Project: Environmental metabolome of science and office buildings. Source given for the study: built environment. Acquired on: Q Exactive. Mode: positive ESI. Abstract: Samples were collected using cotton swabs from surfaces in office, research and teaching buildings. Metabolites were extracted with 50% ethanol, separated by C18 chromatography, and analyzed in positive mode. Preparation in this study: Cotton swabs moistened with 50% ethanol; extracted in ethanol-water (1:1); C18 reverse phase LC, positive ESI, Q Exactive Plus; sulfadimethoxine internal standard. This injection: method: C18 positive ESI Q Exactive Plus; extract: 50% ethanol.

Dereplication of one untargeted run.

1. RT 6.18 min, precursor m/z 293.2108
293.2107  100 [C18H29O3+ precursor]
95.0491  30 [C6H7O+]
149.0960  22 [C10H13O+]
151.1116  19 [C10H15O+]
275.2001  19 [C18H27O2+ (loss of H2O)]
223.1328  16 [C13H19O3+ (loss of C5H10)]
99.0804  13 [C6H11O+]
163.1116  13 [C11H15O+]
71.0855  12 [C5H11+]
107.0855  9 [C8H11+]
81.0699  9 [C6H9+]
95.0854  9 [C7H11+]
109.0647  8 [C7H9O+]
109.1011  8 [C8H13+]
121.1010  8
275.1643  8
93.0699  8 [C7H9+]
119.0853  7 [C9H11+]
123.0802  7
145.1010  7 [C11H13+]
83.0854  6 [C6H11+]
131.0855  6 [C10H11+]
147.0802  6 [C10H11O+]
133.1009  6 [C10H13+]
253.1795  6 [C15H25O3+ (loss of C3H4)]
137.0961  6 [C9H13O+]
247.1690  6 [C16H23O2+ (loss of C2H6O)]
125.0958  6
69.0699  5 [C5H9+]
177.1274  5 [C12H17O+]
55.0545  5 [C4H7+]
67.0543  5 [C5H7+]
165.1272  5 [C11H17O+]
105.0700  5 [C8H9+]
79.0541  5 [C6H7+]
135.0802  5 [C9H11O+]
Interpretation: Ion formula C18H29O3+; adduct and structure open. Estimated probability 1.00.

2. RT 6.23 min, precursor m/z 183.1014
123.0439  100 [C7H7O2+ (loss of C3H8O)]
165.0908  87 [C10H13O2+ (loss of H2O)]
125.0596  83 [C7H9O2+ (loss of C3H6O)]
95.0491  55 [C6H7O+ (loss of C4H8O2)]
123.0803  55
183.1016  53 [C10H15O3+ precursor]
137.0960  49 [C9H13O+ (loss of CH2O2)]
155.0700  43 [C8H11O3+ (loss of C2H4)]
95.0854  33 [C7H11+ (loss of C3H4O3)]
93.0698  30 [C7H9+ (loss of C3H6O3)]
99.0440  29 [C5H7O2+ (loss of C5H8O)]
97.0647  27 [C6H9O+ (loss of C4H6O2)]
118.9672  26
141.9833  25
113.9637  23
140.0466  23 [C7H8O3+•]
147.0803  22 [C10H11O+ (loss of 2 H2O)]
81.0698  19 [C6H9+]
131.9740  17
155.1062  17 [C9H15O2+ (loss of CO)]
119.0854  17 [C9H11+ (loss of CH2O2 + H2O)]
143.0337  16
109.1010  16 [C8H13+ (loss of C2H2O3)]
141.0909  11 [C8H13O2+ (loss of C2H2O)]
71.0492  11 [C4H7O+]
159.9691  10
154.9899  10
67.0543  8 [C5H7+]
142.0497  7
166.0953  7
85.0648  7 [C5H9O+ (loss of C5H6O2)]
105.0698  7 [C8H9+ (loss of C2H6O3)]
99.0802  6 [C6H11O+ (loss of C4H4O2)]
113.0596  6 [C6H9O2+ (loss of C4H6O)]
83.0491  6 [C5H7O+]
127.0755  6 [C7H11O2+ (loss of C3H4O)]
Interpretation: C10H15O3+; most likely C10H14O3 as [M+H]+. No structure assigned. Estimated probability 0.91.

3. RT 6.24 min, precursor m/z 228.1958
109.1011  100 [C8H13+]
95.0855  92 [C7H11+]
175.1479  72 [C13H19+ (loss of 2 H2O + NH3)]
81.0698  46 [C6H9+]
83.0855  42 [C6H11+]
193.1587  41 [C13H21O+ (loss of H2O + NH3)]
97.1011  34 [C7H13+]
163.9645  34
67.0543  28 [C5H7+]
133.1012  27 [C10H13+ (loss of C3H13NO2)]
69.0699  23 [C5H9+]
151.1115  23 [C10H15O+ (loss of C3H11NO)]
123.0803  23
186.9807  22
71.0492  22 [C4H7O+]
228.1969  21 [C13H26NO2+ precursor]
119.0856  20 [C9H11+]
93.0698  20 [C7H9+]
209.1523  20
125.0961  19
55.0545  18 [C4H7+]
107.0854  17 [C8H11+]
211.1690  17 [C13H23O2+ (loss of NH3)]
127.1117  16 [C8H15O+]
163.9406  16
111.0804  16 [C7H11O+]
119.9749  15
100.1118  15 [C6H14N+]
97.0647  15 [C6H9O+]
99.0440  14 [C5H7O2+]
147.1165  13 [C11H15+ (loss of C2H11NO2)]
85.0647  13 [C5H9O+]
137.0960  13
149.1323  13 [C11H17+ (loss of C2H9NO2)]
116.9514  12
186.9562  12
Interpretation: Ion formula C13H26NO2+; adduct and structure open. Class: Fatty Acyls. Estimated probability 1.00.

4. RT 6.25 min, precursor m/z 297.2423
95.0854  100 [C7H11+]
279.2311  90 [C18H31O2+ (loss of H2O)]
81.0698  85 [C6H9+]
71.0855  80 [C5H11+]
57.0701  74 [C4H9+]
256.2630  71
121.1010  69
83.0854  60 [C6H11+]
135.1166  59 [C10H15+]
109.1012  50 [C8H13+]
67.0543  48 [C5H7+]
107.0855  47 [C8H11+]
97.1011  45 [C7H13+]
69.0699  44 [C5H9+]
93.0698  42 [C7H9+]
237.2209  42 [C16H29O+ (loss of C2H4O2)]
219.2105  41 [C16H27+ (loss of C2H6O3)]
261.2212  39 [C18H29O+ (loss of 2 H2O)]
149.1322  37 [C11H17+]
99.0803  35 [C6H11O+]
279.1643  33
111.0805  32 [C7H11O+]
125.0958  31
123.1168  29 [C9H15+]
233.2261  29 [C17H29+ (loss of CH2O2 + H2O)]
155.1426  26 [C10H19O+]
107.0490  26 [C7H7O+]
85.1011  25 [C6H13+]
139.1118  24 [C9H15O+]
153.0907  23 [C9H13O2+]
55.0545  23 [C4H7+]
97.0648  22 [C6H9O+]
243.2104  22 [C18H27+ (loss of 3 H2O)]
137.1320  21 [C10H17+]
79.0541  21 [C6H7+]
163.1479  21 [C12H19+]
Interpretation: Ion formula C18H33O3+; adduct and structure open. Estimated probability 1.00.

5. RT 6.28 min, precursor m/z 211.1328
149.0595  100 [C9H9O2+ (loss of C3H10O)]
105.0334  48 [C7H5O+]
170.0962  38
99.0440  14 [C5H7O2+]
193.1221  12 [C12H17O2+ (loss of H2O)]
153.0906  8 [C9H13O2+ (loss of C3H6O)]
211.1311  8 [C12H19O3+ precursor]
133.1010  7 [C10H13+ (loss of C2H6O3)]
95.0854  7 [C7H11+]
150.0630  7
175.1116  6 [C12H15O+ (loss of 2 H2O)]
109.1011  6 [C8H13+]
119.0854  5 [C9H11+ (loss of C3H8O3)]
107.0854  5 [C8H11+]
135.1167  5 [C10H15+ (loss of C2H4O3)]
95.0490  5 [C6H7O+]
81.0335  5 [C5H5O+]
83.0854  5 [C6H11+]
81.0698  5 [C6H9+]
93.0697  5 [C7H9+]
105.0698  4 [C8H9+]
171.1001  4
Interpretation: C12H19O3+; most likely C12H18O3 as [M+H]+. No structure assigned. Estimated probability 0.94.

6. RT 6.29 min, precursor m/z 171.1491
171.1490  100 [C9H19N2O+ precursor]
89.0708  53 [C3H9N2O+ (loss of C6H10)]
72.0443  28 [C3H6NO+ (loss of C6H13N)]
130.0498  18
84.0443  10 [C4H6NO+ (loss of C5H13N)]
83.0854  8 [C6H11+ (loss of C3H8N2O)]
148.9769  6
153.0907  4
148.0184  3
107.0853  3 [C8H11+ (loss of CH8N2O)]
125.0960  2
55.0545  2 [C4H7+]
93.0698  2 [C7H9+ (loss of C2H10N2O)]
Interpretation: C9H19N2O+; most likely C9H18N2O as [M+H]+. No structure assigned. Estimated probability 0.91.
Possible structures for C9H18N2O [M+H]+ (probability): 3-Cyclohexyl-1,1-dimethylurea, CN(C)C(=O)NC1CCCCC1, p=14% | none of these, p=86%

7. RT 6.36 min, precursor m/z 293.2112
293.2108  100 [C18H29O3+ precursor]
151.1116  28 [C10H15O+]
275.2003  27 [C18H27O2+ (loss of H2O)]
125.0960  20
95.0491  16 [C6H7O+]
81.0699  16 [C6H9+]
99.0804  14 [C6H11O+]
95.0855  13 [C7H11+]
71.0855  13 [C5H11+]
149.0961  12 [C10H13O+]
123.0803  11
275.1644  11
93.0698  11 [C7H9+]
177.1271  10 [C12H17O+]
107.0854  9 [C8H11+]
193.1222  9 [C12H17O2+]
163.1117  9 [C11H15O+]
194.1267  9
67.0544  9 [C5H7+]
109.1011  8 [C8H13+]
57.0702  8 [C4H9+]
69.0699  8 [C5H9+]
219.1743  8 [C15H23O+ (loss of C3H6O2)]
133.1012  8 [C10H13+]
119.0854  8 [C9H11+]
55.0181  8 [C3H3O+]
137.0960  8 [C9H13O+]
121.1011  7
159.1167  7 [C12H15+]
55.0544  7 [C4H7+]
145.1013  7 [C11H13+]
147.1169  7 [C11H15+]
135.0804  7 [C9H11O+]
247.2054  7 [C17H27O+ (loss of CH2O2)]
109.0645  7 [C7H9O+]
71.0491  6 [C4H7O+]
Interpretation: Ion formula C18H29O3+; adduct and structure open. Estimated probability 1.00.

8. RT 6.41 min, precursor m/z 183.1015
123.0440  100 [C7H7O2+ (loss of C3H8O)]
165.0909  87 [C10H13O2+ (loss of H2O)]
125.0597  78 [C7H9O2+ (loss of C3H6O)]
123.0803  55
183.1017  53 [C10H15O3+ precursor]
95.0491  52 [C6H7O+ (loss of C4H8O2)]
137.0960  45 [C9H13O+ (loss of CH2O2)]
155.0702  45 [C8H11O3+ (loss of C2H4)]
141.9833  40
95.0854  36 [C7H11+ (loss of C3H4O3)]
118.9673  34
97.0648  30 [C6H9O+ (loss of C4H6O2)]
93.0698  30 [C7H9+ (loss of C3H6O3)]
99.0440  27 [C5H7O2+ (loss of C5H8O)]
147.0803  25 [C10H11O+ (loss of 2 H2O)]
113.9635  24
140.0466  20 [C7H8O3+•]
155.1063  20 [C9H15O2+ (loss of CO)]
119.0855  19 [C9H11+ (loss of CH2O2 + H2O)]
81.0698  19 [C6H9+]
143.0339  17
131.9742  14
109.1013  13 [C8H13+ (loss of C2H2O3)]
71.0492  13 [C4H7O+]
141.0909  11 [C8H13O2+ (loss of C2H2O)]
159.9692  9
154.9900  9
83.0489  9 [C5H7O+]
125.0961  9
142.0495  8
85.0649  8 [C5H9O+ (loss of C5H6O2)]
124.0470  8
105.0699  8 [C8H9+ (loss of C2H6O3)]
67.0542  7 [C5H7+]
121.1011  7
113.0597  6 [C6H9O2+ (loss of C4H6O)]
Interpretation: Ion formula C10H15O3+; adduct and structure open. Estimated probability 1.00.

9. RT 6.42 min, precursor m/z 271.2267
95.0855  100 [C7H11+]
217.1949  78 [C16H25+ (loss of 3 H2O)]
69.0699  70 [C5H9+]
81.0699  68 [C6H9+]
83.0855  67 [C6H11+]
109.1011  65 [C8H13+]
97.1012  57 [C7H13+]
235.2055  52 [C16H27O+ (loss of 2 H2O)]
271.2269  49 [C16H31O3+ precursor]
135.1168  38 [C10H15+]
121.1011  35
133.1012  34 [C10H13+]
123.1167  33 [C9H15+]
111.1168  33 [C8H15+]
147.1167  27 [C11H15+]
67.0543  26 [C5H7+]
57.0702  25 [C4H9+]
161.1323  23
119.0855  20 [C9H11+]
55.0545  20 [C4H7+]
107.0855  18 [C8H11+]
93.0698  18 [C7H9+]
137.1324  17 [C10H17+]
151.1117  16
151.1479  14 [C11H19+]
137.0961  14 [C9H13O+]
71.0856  13 [C5H11+]
125.1324  13 [C9H17+]
207.2109  12 [C15H27+ (loss of CH2O2 + H2O)]
193.1953  12
149.1324  12 [C11H17+]
165.1271  11
71.0491  11 [C4H7O+]
105.0696  10 [C8H9+]
123.0803  10
175.1480  10
Interpretation: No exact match. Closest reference: 8-hydroxy-8-(3-octyloxiran-2-yl)octanoic acid, CCCCCCCCC1OC1C(O)CCCCCCC(=O)O ([M+H-H2O]+ 297.2424), shifted by -26.0157 (-C2H2). (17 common, 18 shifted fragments) That gives C16H31O3+. The formula is firmer than the structure.

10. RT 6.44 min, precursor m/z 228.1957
109.1012  100 [C8H13+]
95.0855  90 [C7H11+]
175.1481  64 [C13H19+ (loss of 2 H2O + NH3)]
83.0854  44 [C6H11+]
81.0698  43 [C6H9+]
193.1585  36 [C13H21O+ (loss of H2O + NH3)]
97.1011  36 [C7H13+]
163.9647  34
67.0543  29 [C5H7+]
133.1011  24 [C10H13+ (loss of C3H13NO2)]
69.0699  24 [C5H9+]
186.9808  22
123.0804  22
125.0962  19
55.0545  18 [C4H7+]
119.0853  17 [C9H11+]
71.0492  16 [C4H7O+]
228.1971  16 [C13H26NO2+ precursor]
93.0699  16 [C7H9+]
107.0854  15 [C8H11+]
151.1115  15 [C10H15O+ (loss of C3H11NO)]
147.1167  15 [C11H15+ (loss of C2H11NO2)]
209.1522  15
119.9752  14
211.1688  13 [C13H23O2+ (loss of NH3)]
116.9517  13
137.0960  13
127.1115  13 [C8H15O+]
97.0647  12 [C6H9O+]
111.0803  12 [C7H11O+]
85.0647  12 [C5H9O+]
151.1480  12 [C11H19+ (loss of C2H7NO2)]
100.1121  12 [C6H14N+]
121.1011  12
181.9512  11
149.1322  11 [C11H17+ (loss of C2H9NO2)]
Interpretation: Ion formula C13H26NO2+; adduct and structure open. Class: Fatty Acyls. Estimated probability 1.00.

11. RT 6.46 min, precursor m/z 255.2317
97.0648  100 [C6H9O+]
237.1850  66
125.0597  66
113.0596  54 [C6H9O2+]
69.0699  52 [C5H9+]
81.0699  42 [C6H9+]
57.0701  42 [C4H9+]
83.0855  41 [C6H11+]
109.1012  36 [C8H13+]
219.2104  34 [C16H27+ (loss of 2 H2O)]
95.0855  33 [C7H11+]
135.1168  32 [C10H15+]
71.0855  32 [C5H11+]
209.1898  31 [C14H25O+ (loss of C2H6O)]
121.1010  30
97.1011  28 [C7H13+]
107.0855  25 [C8H11+]
214.2166  24
93.0699  23 [C7H9+]
149.1323  19
237.2204  19 [C16H29O+ (loss of H2O)]
67.0544  18 [C5H7+]
55.0546  18 [C4H7+]
71.0491  17 [C4H7O+]
125.0960  16
119.0851  16 [C9H11+]
85.1012  15 [C6H13+]
99.0803  15 [C6H11O+]
99.0442  15 [C5H7O2+]
139.1118  15 [C9H15O+]
111.0807  13 [C7H11O+]
149.0959  13
83.0492  13 [C5H7O+]
219.1746  12
163.1480  12
109.0650  12 [C7H9O+]
Interpretation: Ion formula C16H31O2+; adduct and structure open. Estimated probability 1.00.

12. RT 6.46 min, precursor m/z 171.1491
171.1490  100 [C9H19N2O+ precursor]
89.0709  57 [C3H9N2O+ (loss of C6H10)]
72.0444  26 [C3H6NO+ (loss of C6H13N)]
130.0498  21
84.0443  11 [C4H6NO+ (loss of C5H13N)]
83.0854  7 [C6H11+ (loss of C3H8N2O)]
148.9769  5
153.0909  3
107.0856  3 [C8H11+ (loss of CH8N2O)]
55.0545  3 [C4H7+]
125.0959  2
111.0802  2 [C7H11O+ (loss of C2H8N2)]
109.1012  2 [C8H13+ (loss of CH6N2O)]
Interpretation: C9H19N2O+; most likely C9H18N2O as [M+H]+. No structure assigned. Estimated probability 0.91.
Possible structures for C9H18N2O [M+H]+ (probability): 3-Cyclohexyl-1,1-dimethylurea, CN(C)C(=O)NC1CCCCC1, p=14% | none of these, p=86%

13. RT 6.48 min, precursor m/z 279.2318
95.0855  100 [C7H11+]
81.0699  90 [C6H9+]
67.0543  63 [C5H7+]
279.2318  53 [C18H31O2+ precursor]
109.1011  41 [C8H13+]
149.0233  33
123.1167  27 [C9H15+]
93.0698  19 [C7H9+]
121.1010  19
137.1324  18 [C10H17+]
107.0855  17 [C8H11+]
69.0699  15 [C5H9+]
173.1323  14
135.1168  12 [C10H15+]
149.0960  12 [C10H13O+]
83.0854  11 [C6H11+]
71.0855  11 [C5H11+]
261.2223  10
57.0702  9 [C4H9+]
133.1012  9 [C10H13+]
151.1480  9 [C11H19+]
109.0648  9 [C7H9O+]
135.0804  9 [C9H11O+]
131.0856  8 [C10H11+]
243.2109  8 [C18H27+ (loss of 2 H2O)]
149.1322  8 [C11H17+]
151.1117  8 [C10H15O+]
119.0855  7 [C9H11+]
147.1169  7 [C11H15+]
55.0546  7 [C4H7+]
123.0804  7
209.1540  7 [C13H21O2+ (loss of C5H10)]
163.1119  7 [C11H15O+]
99.0806  7 [C6H11O+]
159.1170  6
195.1384  6 [C12H19O2+ (loss of C6H12)]
Interpretation: Ion formula C18H31O2+; adduct and structure open. Class: Fatty Acyls. Estimated probability 1.00.

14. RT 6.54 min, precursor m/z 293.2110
293.2112  100 [C18H29O3+ precursor]
275.2006  42 [C18H27O2+ (loss of H2O)]
151.1115  36 [C10H15O+]
95.0855  29 [C7H11+]
81.0699  23 [C6H9+]
107.0855  23 [C8H11+]
99.0802  22 [C6H11O+]
109.1011  20 [C8H13+]
95.0491  20 [C6H7O+]
149.0958  20 [C10H13O+]
123.0806  18
71.0855  17 [C5H11+]
99.0439  16 [C5H7O2+]
121.1009  16
133.1009  16 [C10H13+]
93.0699  15 [C7H9+]
163.1114  15 [C11H15O+]
125.0961  15
135.0803  14 [C9H11O+]
67.0543  14 [C5H7+]
119.0856  13 [C9H11+]
275.1649  13
147.1170  13 [C11H15+]
97.0646  12 [C6H9O+]
69.0699  12 [C5H9+]
137.0961  12 [C9H13O+]
177.1271  12 [C12H17O+]
57.0703  12 [C4H9+]
145.1014  11 [C11H13+]
109.0646  11 [C7H9O+]
83.0854  11 [C6H11+]
105.0696  10 [C8H9+]
159.1173  10 [C12H15+]
257.1897  9 [C18H25O+ (loss of 2 H2O)]
71.0490  9 [C4H7O+]
247.2054  9 [C17H27O+ (loss of CH2O2)]
Interpretation: Ion formula C18H29O3+; adduct and structure open. Class: Fatty Acyls. Estimated probability 1.00.

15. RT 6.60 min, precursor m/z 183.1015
123.0440  100 [C7H7O2+ (loss of C3H8O)]
165.0909  89 [C10H13O2+ (loss of H2O)]
125.0597  75 [C7H9O2+ (loss of C3H6O)]
123.0804  59
95.0491  59 [C6H7O+ (loss of C4H8O2)]
141.9834  58
183.1018  52 [C10H15O3+ precursor]
137.0961  51 [C9H13O+ (loss of CH2O2)]
118.9674  48
155.0703  45 [C8H11O3+ (loss of C2H4)]
95.0855  39 [C7H11+ (loss of C3H4O3)]
93.0699  31 [C7H9+ (loss of C3H6O3)]
97.0648  31 [C6H9O+ (loss of C4H6O2)]
99.0441  31 [C5H7O2+ (loss of C5H8O)]
143.0339  24
147.0804  23 [C10H11O+ (loss of 2 H2O)]
140.0468  21 [C7H8O3+•]
119.0856  21 [C9H11+ (loss of CH2O2 + H2O)]
155.1066  20 [C9H15O2+ (loss of CO)]
113.9636  18
81.0699  17 [C6H9+]
109.1012  15 [C8H13+ (loss of C2H2O3)]
141.0911  13 [C8H13O2+ (loss of C2H2O)]
71.0492  13 [C4H7O+]
131.9740  10
85.0649  9 [C5H9O+ (loss of C5H6O2)]
154.9902  8
142.0496  8
105.0699  8 [C8H9+ (loss of C2H6O3)]
83.0491  7 [C5H7O+]
109.0648  7 [C7H9O+ (loss of C3H6O2)]
67.0543  7 [C5H7+]
101.0597  7 [C5H9O2+ (loss of C5H6O)]
166.0944  7
85.0283  6 [C4H5O2+ (loss of C6H10O)]
69.0336  6 [C4H5O+]
Interpretation: Ion formula C10H15O3+; adduct and structure open. Estimated probability 1.00.

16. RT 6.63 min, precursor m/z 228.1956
95.0855  100 [C7H11+]
109.1011  95 [C8H13+]
175.1480  70 [C13H19+ (loss of 2 H2O + NH3)]
163.9647  58
83.0855  47 [C6H11+]
81.0698  43 [C6H9+]
193.1587  40 [C13H21O+ (loss of H2O + NH3)]
186.9809  37
97.1011  36 [C7H13+]
67.0543  32 [C5H7+]
133.1011  27 [C10H13+ (loss of C3H13NO2)]
123.0804  23
228.1966  22 [C13H26NO2+ precursor]
119.0854  20 [C9H11+]
119.9751  20
69.0699  18 [C5H9+]
127.1115  18 [C8H15O+]
151.1116  18 [C10H15O+ (loss of C3H11NO)]
209.1523  18
125.0960  17
211.1688  17 [C13H23O2+ (loss of NH3)]
55.0545  16 [C4H7+]
111.0804  16 [C7H11O+]
147.1166  16 [C11H15+ (loss of C2H11NO2)]
142.9909  16
93.0698  16 [C7H9+]
116.9516  16
71.0491  15 [C4H7O+]
181.9509  14
163.9409  14
107.0853  14 [C8H11+]
100.1120  13 [C6H14N+]
117.9596  13
97.0648  12 [C6H9O+]
99.0804  12 [C6H11O+]
99.0441  12 [C5H7O2+]
Interpretation: Ion formula C13H26NO2+; adduct and structure open. Estimated probability 0.99.

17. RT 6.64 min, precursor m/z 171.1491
171.1491  100 [C9H19N2O+ precursor]
89.0709  56 [C3H9N2O+ (loss of C6H10)]
72.0444  28 [C3H6NO+ (loss of C6H13N)]
130.0499  21
84.0444  12 [C4H6NO+ (loss of C5H13N)]
83.0854  8 [C6H11+ (loss of C3H8N2O)]
148.9771  4
153.0910  4
130.1589  3
109.1011  3 [C8H13+ (loss of CH6N2O)]
107.0857  3 [C8H11+ (loss of CH8N2O)]
55.0545  3 [C4H7+]
148.0183  3
Interpretation: C9H19N2O+; most likely C9H18N2O as [M+H]+. No structure assigned. Estimated probability 0.92.
Possible structures for C9H18N2O [M+H]+ (probability): 3-Cyclohexyl-1,1-dimethylurea, CN(C)C(=O)NC1CCCCC1, p=14% | none of these, p=86%

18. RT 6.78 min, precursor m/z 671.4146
671.4171  100 [C39H59O9+ precursor]
95.0855  58 [C7H11+]
107.0855  58 [C8H11+]
125.0960  57
109.1012  53 [C8H13+]
137.1324  52 [C10H17+]
81.0699  48 [C6H9+]
83.0855  45 [C6H11+]
121.1012  45
89.0596  41
653.4035  39 [C39H57O8+ (loss of H2O)]
189.1121  39 [C9H17O4+]
227.1266  37
97.1012  36 [C7H13+]
483.3096  34 [C30H43O5+]
465.2975  32
119.0853  32 [C9H11+]
71.0855  31 [C5H11+]
93.0699  31 [C7H9+]
151.1116  28 [C10H15O+]
149.0959  28 [C10H13O+]
135.0804  27 [C9H11O+]
57.0702  27 [C4H9+]
447.2889  26 [C30H39O3+]
123.0804  25
147.1168  25 [C11H15+]
133.0860  25
69.0700  24 [C5H9+]
55.0545  23 [C4H7+]
133.1011  23 [C10H13+]
123.1166  22 [C9H15+]
191.1425  21 [C13H19O+]
67.0544  21 [C5H7+]
159.1169  21 [C12H15+]
153.0908  21 [C9H13O2+]
105.0699  21 [C8H9+]
Interpretation: Formula only (level 4): C39H58O9, [M+H]+.
